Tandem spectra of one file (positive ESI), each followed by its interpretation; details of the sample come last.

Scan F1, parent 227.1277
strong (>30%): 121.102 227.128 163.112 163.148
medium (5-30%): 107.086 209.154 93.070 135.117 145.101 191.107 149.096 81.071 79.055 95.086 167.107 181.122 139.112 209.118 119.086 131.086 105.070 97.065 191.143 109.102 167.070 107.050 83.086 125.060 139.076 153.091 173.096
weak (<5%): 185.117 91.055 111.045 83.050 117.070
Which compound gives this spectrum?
The ion is C12H19O4+. Estimated probability 1.00. Retention time: 243 s.
Peaks: 227.128 precursor; 209.118 C12H17O3+ (H2O lost); 191.107 C12H15O2+ (2 H2O lost); 185.117 C10H17O3+ (C2H2O lost); 181.122 C11H17O2+ (CH2O2 lost); 173.096 C12H13O+ (3 H2O lost); 167.107 C10H15O2+ (C2H4O2 lost); 167.070 C9H11O3+ (C3H8O lost); 163.112 C11H15O+ (CH2O2 + H2O lost); 153.091 C9H13O2+ (C3H6O2 lost); 149.096 C10H13O+ (C2H6O3 lost); 145.101 C11H13+ (CH6O4 lost); 139.112 C9H15O+ (C3H4O3 lost); 139.076 C8H11O2+ (C4H8O2 lost); 135.117 C10H15+ (C2H4O4 lost); 131.086 C10H11+ (C2H8O4 lost); 125.060 C7H9O2+ (C5H10O2 lost); 121.102 C9H13+ (C3H6O4 lost); 119.086 C9H11+ (C3H8O4 lost); 111.045 C6H7O2+ (C6H12O2 lost); 109.102 C8H13+ (C4H6O4 lost); 107.086 C8H11+ (C4H8O4 lost); 107.050 C7H7O+ (C5H12O3 lost); 105.070 C8H9+ (C4H10O4 lost); 97.065 C6H9O+ (C6H10O3 lost); 95.086 C7H11+ (C5H8O4 lost); 93.070 C7H9+ (C5H10O4 lost); 91.055 C7H7+ (C5H12O4 lost); 83.086 C6H11+ (C6H8O4 lost); 81.071 C6H9+ (C6H10O4 lost); 79.055 C6H7+ (C6H12O4 lost)

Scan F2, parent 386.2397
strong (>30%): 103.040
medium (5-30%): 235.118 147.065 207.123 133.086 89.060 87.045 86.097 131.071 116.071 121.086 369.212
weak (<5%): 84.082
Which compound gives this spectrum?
Ion C16H36NO9+, likely [M+NH4]+ of C16H32O9; structure open. Likely class: Carboxylic acids and derivatives. Estimated probability 0.96. Retention time: 235 s.
Peaks: 369.212 C16H33O9+ (NH3 lost); 207.123 C9H19O5+ (C7H17NO4 lost); 147.065 C6H11O4+; 133.086 C6H13O3+; 131.071 C6H11O3+; 121.086 C5H13O3+; 103.040 C4H7O3+; 89.060 C4H9O2+; 87.045 C4H7O2+

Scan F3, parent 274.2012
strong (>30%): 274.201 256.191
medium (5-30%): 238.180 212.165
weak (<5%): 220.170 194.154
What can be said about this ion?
Ion C14H28NO4+, likely [M+H]+ of C14H27NO4; structure open. Estimated probability 0.96. Retention time: 212 s.
Peaks: 274.201 precursor; 256.191 C14H26NO3+ (H2O lost); 238.180 C14H24NO2+ (2 H2O lost); 220.170 C14H22NO+ (3 H2O lost); 212.165 C12H22NO2+ (C2H6O2 lost); 194.154 C12H20NO+ (C2H8O3 lost)

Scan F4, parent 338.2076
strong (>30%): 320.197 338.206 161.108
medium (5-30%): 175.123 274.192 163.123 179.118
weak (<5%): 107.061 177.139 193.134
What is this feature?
Ion C17H28N3O4+, likely [M+H]+ of C17H27N3O4; structure open. Likely class: Carboxylic acids and derivatives. Estimated probability 0.86. Retention time: 239 s.
Peaks: 338.206 precursor; 320.197 C17H26N3O3+ (H2O lost); 274.192 C16H24N3O+ (CH2O2 + H2O lost); 179.118 C10H15N2O+ (C7H13NO3 lost); 175.123 C11H15N2+ (C6H13NO4 lost); 163.123 C10H15N2+ (C7H13NO4 lost); 161.108 C10H13N2+ (C7H15NO4 lost)

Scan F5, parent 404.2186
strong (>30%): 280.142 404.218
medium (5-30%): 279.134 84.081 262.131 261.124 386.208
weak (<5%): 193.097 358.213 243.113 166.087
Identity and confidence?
Best formula C21H29N3O5 as [M+H]+; not identified further. Retention time: 252 s.
Peaks: 404.218 precursor; 386.208 C21H28N3O4+ (H2O lost); 358.213 C20H28N3O3+ (CH2O2 lost); 280.142 C14H20N2O4+•; 279.134 C14H19N2O4+ (C7H11NO lost); 261.124 C14H17N2O3+ (C7H13NO2 lost); 193.097 C10H13N2O2+; 84.081 C5H10N+

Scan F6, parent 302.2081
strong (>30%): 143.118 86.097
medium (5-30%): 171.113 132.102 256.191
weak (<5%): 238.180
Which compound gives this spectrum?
Ion C14H28N3O4+, likely [M+H]+ of C14H27N3O4; structure open. Estimated probability 0.97. Retention time: 230 s.
Peaks: 171.113 C8H15N2O2+ (C6H13NO2 lost); 143.118 C7H15N2O+ (C7H13NO3 lost); 132.102 C6H14NO2+ (C8H14N2O2 lost); 86.097 C5H12N+
Possible structures for C14H27N3O4 [M+H]+ (probability): Gly-Ile-Ile, CCC(C)C(NC(=O)C(NC(=O)CN)C(C)CC)C(=O)O 17%; Gly-Leu-Ile, CCC(C)C(NC(=O)C(CC(C)C)NC(=O)CN)C(=O)O 5%; Gly-Ile-Leu, CCC(C)C(NC(=O)CN)C(=O)NC(CC(C)C)C(=O)O 4%; something else 74%

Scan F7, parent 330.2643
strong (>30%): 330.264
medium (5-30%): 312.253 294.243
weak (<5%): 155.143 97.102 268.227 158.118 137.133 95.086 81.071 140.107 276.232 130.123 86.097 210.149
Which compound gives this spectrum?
Ion C18H36NO4+, likely [M+H]+ of C18H35NO4; structure open. Estimated probability 0.85. Retention time: 259 s.
Peaks: 330.264 precursor; 312.253 C18H34NO3+ (H2O lost); 294.243 C18H32NO2+ (2 H2O lost); 276.232 C18H30NO+ (3 H2O lost); 268.227 C16H30NO2+ (C2H6O2 lost); 158.118 C8H16NO2+ (C10H20O2 lost); 155.143 C10H19O+ (C8H17NO3 lost); 140.107 C8H14NO+ (C10H22O3 lost); 137.133 C10H17+ (C8H19NO4 lost); 130.123 C7H16NO+; 97.102 C7H13+; 95.086 C7H11+; 86.097 C5H12N+; 81.071 C6H9+

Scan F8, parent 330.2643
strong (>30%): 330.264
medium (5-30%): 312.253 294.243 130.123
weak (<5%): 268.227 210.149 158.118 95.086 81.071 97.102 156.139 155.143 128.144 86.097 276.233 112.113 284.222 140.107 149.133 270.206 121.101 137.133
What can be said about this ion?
Ion C18H36NO4+, likely [M+H]+ of C18H35NO4; structure open. Estimated probability 0.84. Retention time: 253 s.
Peaks: 330.264 precursor; 312.253 C18H34NO3+ (H2O lost); 294.243 C18H32NO2+ (2 H2O lost); 276.233 C18H30NO+ (3 H2O lost); 268.227 C16H30NO2+ (C2H6O2 lost); 158.118 C8H16NO2+ (C10H20O2 lost); 156.139 C9H18NO+ (C9H18O3 lost); 155.143 C10H19O+ (C8H17NO3 lost); 130.123 C7H16NO+; 128.144 C8H18N+; 112.113 C7H14N+; 97.102 C7H13+; 95.086 C7H11+; 86.097 C5H12N+; 81.071 C6H9+

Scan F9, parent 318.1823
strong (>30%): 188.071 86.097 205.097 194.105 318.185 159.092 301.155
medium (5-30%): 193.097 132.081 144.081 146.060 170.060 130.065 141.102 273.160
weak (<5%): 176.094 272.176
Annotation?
Formula C17H23N3O3, ion [M+H]+. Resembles Leu-Trp (c1ccc2c(CC(NC(=O)C(N)CC(C)C)C(=O)O)c[nH]c2c1) but not peak for peak; possibly an isomer. The spectrum does not separate it from H-ile-trp-oh (CCC(C)C(N)C(=O)NC(Cc1c[nH]c2ccccc12)C(=O)O). (Organic acids and derivatives / Carboxylic acids and derivatives). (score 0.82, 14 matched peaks). Retention time: 238 s.
Peaks: 318.185 precursor; 301.155 C17H21N2O3+ (NH3 lost); 205.097 C11H13N2O2+ (C6H11NO lost); 188.071 C11H10NO2+ (C6H14N2O lost); 170.060 C11H8NO+ (C6H16N2O2 lost); 159.092 C10H11N2+ (C7H13NO3 lost); 146.060 C9H8NO+ (C8H16N2O2 lost); 144.081 C10H10N+ (C7H14N2O3 lost); 141.102 C7H13N2O+ (C10H11NO2 lost); 132.081 C9H10N+ (C8H14N2O3 lost); 130.065 C9H8N+ (C8H16N2O3 lost); 86.097 C5H12N+

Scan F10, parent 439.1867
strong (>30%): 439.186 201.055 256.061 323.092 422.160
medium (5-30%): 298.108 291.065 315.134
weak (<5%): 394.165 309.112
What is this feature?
Ion formula probably C24H27N2O6+. Estimated probability 0.88. Retention time: 250 s.
Peaks: 439.186 precursor; 422.160 C24H24NO6+ (NH3 lost); 394.165 C23H24NO5+ (CH3NO lost); 323.092 C19H15O5+ (C5H12N2O lost); 315.134 C17H19N2O4+ (C7H8O2 lost); 298.108 C17H16NO4+ (C7H11NO2 lost); 291.065 C18H11O4+ (C6H16N2O2 lost); 256.061 C14H10NO4+ (C10H17NO2 lost); 201.055 C12H9O3+

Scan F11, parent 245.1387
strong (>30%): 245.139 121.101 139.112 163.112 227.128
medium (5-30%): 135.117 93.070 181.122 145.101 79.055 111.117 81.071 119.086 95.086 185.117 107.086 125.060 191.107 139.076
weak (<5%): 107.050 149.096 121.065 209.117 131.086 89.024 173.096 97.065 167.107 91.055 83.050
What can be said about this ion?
Ion C12H21O5+, likely [M+H]+ of C12H20O5; structure open. Estimated probability 0.94. Retention time: 238 s.
Peaks: 245.139 precursor; 227.128 C12H19O4+ (H2O lost); 209.117 C12H17O3+ (2 H2O lost); 191.107 C12H15O2+ (3 H2O lost); 185.117 C10H17O3+ (C2H4O2 lost); 181.122 C11H17O2+ (CH2O2 + H2O lost); 173.096 C12H13O+ (H8O4 lost); 163.112 C11H15O+ (CH6O4 lost); 149.096 C10H13O+ (C2H8O4 lost); 145.101 C11H13+ (CH8O5 lost); 139.112 C9H15O+ (C3H6O4 lost); 139.076 C8H11O2+ (C4H10O3 lost); 135.117 C10H15+ (C2H6O5 lost); 131.086 C10H11+ (C2H10O5 lost); 125.060 C7H9O2+ (C5H12O3 lost); 121.101 C9H13+ (C3H8O5 lost); 121.065 C8H9O+ (C4H12O4 lost); 119.086 C9H11+ (C3H10O5 lost); 111.117 C8H15+ (C4H6O5 lost); 107.086 C8H11+ (C4H10O5 lost); 107.050 C7H7O+ (C5H14O4 lost); 97.065 C6H9O+ (C6H12O4 lost); 95.086 C7H11+ (C5H10O5 lost); 93.070 C7H9+ (C5H12O5 lost); 89.024 C3H5O3+ (C9H16O2 lost); 81.071 C6H9+ (C6H12O5 lost); 79.055 C6H7+ (C6H14O5 lost)
Possible structures for C12H20O5 [M+H]+ (probability): Pandangolide 1a, CC1CCCCCC(O)C(=O)C(O)CC(=O)O1 6%; 6-[5-(carboxymethyl)oxolan-2-yl]hexanoic acid, O=C(O)CCCCCC1CCC(CC(=O)O)O1 5%; O=C(O)CCCCCCCC1OC(=O)CC1O 3%; something else 86%

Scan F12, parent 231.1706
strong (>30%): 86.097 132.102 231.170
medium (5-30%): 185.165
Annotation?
Ion C11H23N2O3+, likely [M+H]+ of C11H22N2O3; structure open. Likely class: Carboxylic acids and derivatives. Estimated probability 0.90. Retention time: 219 s.
Peaks: 231.170 precursor; 185.165 C10H21N2O+ (CH2O2 lost); 132.102 C6H14NO2+ (C5H9NO lost); 86.097 C5H12N+ (C6H11NO3 lost)
Possible structures for C11H22N2O3 [M+H]+ (probability): 4-methyl-2-(2-methylpropylcarbamoylamino)pentanoic acid, CC(C)CNC(=O)NC(CC(C)C)C(=O)O 6%; 2-(3-isobutylureido)-3-methylpentanoic acid, CCC(C)C(NC(=O)NCC(C)C)C(=O)O 4%; something else 90%

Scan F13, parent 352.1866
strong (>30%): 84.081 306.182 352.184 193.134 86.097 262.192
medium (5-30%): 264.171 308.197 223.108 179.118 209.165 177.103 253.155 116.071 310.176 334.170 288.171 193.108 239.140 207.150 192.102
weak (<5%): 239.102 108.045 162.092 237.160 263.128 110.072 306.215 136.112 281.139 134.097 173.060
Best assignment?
No confident match or formula. Retention time: 229 s.

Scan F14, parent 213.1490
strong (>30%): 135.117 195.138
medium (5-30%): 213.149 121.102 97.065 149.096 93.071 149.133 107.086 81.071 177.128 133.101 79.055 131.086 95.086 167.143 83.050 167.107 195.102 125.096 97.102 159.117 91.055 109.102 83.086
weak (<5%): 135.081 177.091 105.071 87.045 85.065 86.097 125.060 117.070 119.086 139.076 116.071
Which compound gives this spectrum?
The ion is C12H21O3+. Estimated probability 1.00. Retention time: 234 s.
Peaks: 213.149 precursor; 195.138 C12H19O2+ (H2O lost); 177.128 C12H17O+ (2 H2O lost); 167.143 C11H19O+ (CH2O2 lost); 167.107 C10H15O2+ (C2H6O lost); 159.117 C12H15+ (3 H2O lost); 149.133 C11H17+ (CH2O2 + H2O lost); 149.096 C10H13O+ (C2H8O2 lost); 135.117 C10H15+ (C2H6O3 lost); 135.081 C9H11O+ (C3H10O2 lost); 133.101 C10H13+ (C2H8O3 lost); 131.086 C10H11+ (C2H10O3 lost); 125.096 C8H13O+ (C4H8O2 lost); 125.060 C7H9O2+ (C5H12O lost); 121.102 C9H13+ (C3H8O3 lost); 109.102 C8H13+ (C4H8O3 lost); 107.086 C8H11+ (C4H10O3 lost); 105.071 C8H9+ (C4H12O3 lost); 97.102 C7H13+ (C5H8O3 lost); 97.065 C6H9O+ (C6H12O2 lost); 95.086 C7H11+ (C5H10O3 lost); 93.071 C7H9+ (C5H12O3 lost); 91.055 C7H7+ (C5H14O3 lost); 87.045 C4H7O2+ (C8H14O lost); 85.065 C5H9O+ (C7H12O2 lost); 83.086 C6H11+ (C6H10O3 lost); 83.050 C5H7O+ (C7H14O2 lost); 81.071 C6H9+ (C6H12O3 lost); 79.055 C6H7+ (C6H14O3 lost)

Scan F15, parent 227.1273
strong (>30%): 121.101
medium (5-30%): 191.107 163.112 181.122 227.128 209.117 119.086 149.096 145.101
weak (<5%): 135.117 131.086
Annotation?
The ion is C12H19O4+. Estimated probability 1.00. Retention time: 222 s.
Peaks: 227.128 precursor; 209.117 C12H17O3+ (H2O lost); 191.107 C12H15O2+ (2 H2O lost); 181.122 C11H17O2+ (CH2O2 lost); 163.112 C11H15O+ (CH2O2 + H2O lost); 149.096 C10H13O+ (C2H6O3 lost); 145.101 C11H13+ (CH6O4 lost); 135.117 C10H15+ (C2H4O4 lost); 121.101 C9H13+ (C3H6O4 lost); 119.086 C9H11+ (C3H8O4 lost)

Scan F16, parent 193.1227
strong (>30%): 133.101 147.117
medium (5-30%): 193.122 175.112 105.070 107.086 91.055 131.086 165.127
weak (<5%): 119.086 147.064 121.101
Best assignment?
The ion is C12H17O2+. Estimated probability 1.00. Retention time: 217 s.
Peaks: 193.122 precursor; 175.112 C12H15O+ (H2O lost); 165.127 C11H17O+ (CO lost); 147.117 C11H15+ (CH2O2 lost); 133.101 C10H13+ (C2H4O2 lost); 131.086 C10H11+ (C2H6O2 lost); 119.086 C9H11+ (C3H6O2 lost); 107.086 C8H11+ (C4H6O2 lost); 105.070 C8H9+ (C4H8O2 lost); 91.055 C7H7+ (C5H10O2 lost)

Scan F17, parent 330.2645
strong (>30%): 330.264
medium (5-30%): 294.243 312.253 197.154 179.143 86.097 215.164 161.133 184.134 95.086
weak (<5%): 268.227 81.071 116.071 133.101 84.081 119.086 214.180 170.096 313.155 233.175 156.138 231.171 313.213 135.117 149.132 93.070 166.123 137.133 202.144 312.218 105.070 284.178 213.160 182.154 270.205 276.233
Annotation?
Ion C18H36NO4+, likely [M+H]+ of C18H35NO4; structure open. Estimated probability 0.77. Retention time: 247 s.
Peaks: 330.264 precursor; 312.253 C18H34NO3+ (H2O lost); 294.243 C18H32NO2+ (2 H2O lost); 276.233 C18H30NO+ (3 H2O lost); 268.227 C16H30NO2+ (C2H6O2 lost); 233.175 C12H25O4+ (C6H11N lost); 215.164 C12H23O3+ (C6H13NO lost); 214.180 C12H24NO2+ (C6H12O2 lost); 202.144 C10H20NO3+ (C8H16O lost); 197.154 C12H21O2+ (C6H15NO2 lost); 184.134 C10H18NO2+ (C8H18O2 lost); 182.154 C11H20NO+ (C7H16O3 lost); 179.143 C12H19O+ (C6H17NO3 lost); 166.123 C10H16NO+ (C8H20O3 lost); 161.133 C12H17+ (C6H19NO4 lost); 156.138 C9H18NO+ (C9H18O3 lost); 149.132 C11H17+ (C7H19NO4 lost); 137.133 C10H17+ (C8H19NO4 lost); 135.117 C10H15+ (C8H21NO4 lost); 133.101 C10H13+ (C8H23NO4 lost); 119.086 C9H11+; 116.071 C5H10NO2+; 105.070 C8H9+; 95.086 C7H11+; 93.070 C7H9+; 86.097 C5H12N+; 84.081 C5H10N+; 81.071 C6H9+

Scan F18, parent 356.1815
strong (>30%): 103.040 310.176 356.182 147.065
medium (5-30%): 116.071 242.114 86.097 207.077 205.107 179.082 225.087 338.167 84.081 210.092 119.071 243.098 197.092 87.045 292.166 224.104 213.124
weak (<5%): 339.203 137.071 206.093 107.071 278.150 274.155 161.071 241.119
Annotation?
Ion formula probably C16H26N3O6+. Estimated probability 0.78. Retention time: 246 s.
Peaks: 356.182 precursor; 310.176 C15H24N3O4+ (CH2O2 lost); 292.166 C15H22N3O3+ (CH2O2 + H2O lost); 278.150 C14H20N3O3+ (C2H6O3 lost); 274.155 C15H20N3O2+ (CH6O4 lost); 243.098 C10H15N2O5+ (C6H11NO lost); 242.114 C10H16N3O4+ (C6H10O2 lost); 225.087 C10H13N2O4+ (C6H13NO2 lost); 224.104 C10H14N3O3+ (C6H12O3 lost); 213.124 C10H17N2O3+ (C6H9NO3 lost); 210.092 C14H12NO+ (C2H14N2O5 lost); 207.077 C10H11N2O3+ (C6H15NO3 lost); 206.093 C10H12N3O2+ (C6H14O4 lost); 205.107 C9H17O5+ (C7H9N3O lost); 197.092 C9H13N2O3+ (C7H13NO3 lost); 179.082 C9H11N2O2+ (C7H15NO4 lost); 147.065 C6H11O4+; 137.071 C7H9N2O+; 119.071 C5H11O3+; 116.071 C5H10NO2+; 107.071 C4H11O3+; 103.040 C4H7O3+; 87.045 C4H7O2+; 86.097 C5H12N+; 84.081 C5H10N+

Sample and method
Organism: Mus musculus
Acquired on: Q Exactive
Preparation in this study: Extraction with Phree phospholipid removal kit; LC-MS/MS on Q Exactive.
Study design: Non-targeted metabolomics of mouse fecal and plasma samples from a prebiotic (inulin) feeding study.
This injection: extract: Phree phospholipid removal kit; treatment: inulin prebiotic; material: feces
Study: Plasma and Fecal Samples
Repository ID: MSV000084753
